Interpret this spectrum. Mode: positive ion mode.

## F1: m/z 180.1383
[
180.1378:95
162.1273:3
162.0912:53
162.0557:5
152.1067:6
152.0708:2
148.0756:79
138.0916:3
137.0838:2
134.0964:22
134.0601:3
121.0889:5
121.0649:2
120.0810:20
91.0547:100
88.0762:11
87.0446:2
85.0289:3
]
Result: Composition C11H18NO+; not identified further. Estimated probability 0.99. Elutes at 104 s.
Fragment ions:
180.1378 C11H18NO+ precursor
152.1067 C9H14NO+ loss of C2H4
134.0964 C9H12N+ loss of C2H6O
120.0810 C8H10N+ loss of C3H8O
91.0547 C7H7+ loss of C4H11NO
88.0762 C4H10NO+ loss of C7H8

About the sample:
Source given for the study: environmental samples
Instrument: Q Exactive
Preparation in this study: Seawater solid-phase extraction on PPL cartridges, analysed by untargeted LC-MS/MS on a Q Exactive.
Extract: PPL solid-phase extraction
Material: coastal sea water DOM
Project: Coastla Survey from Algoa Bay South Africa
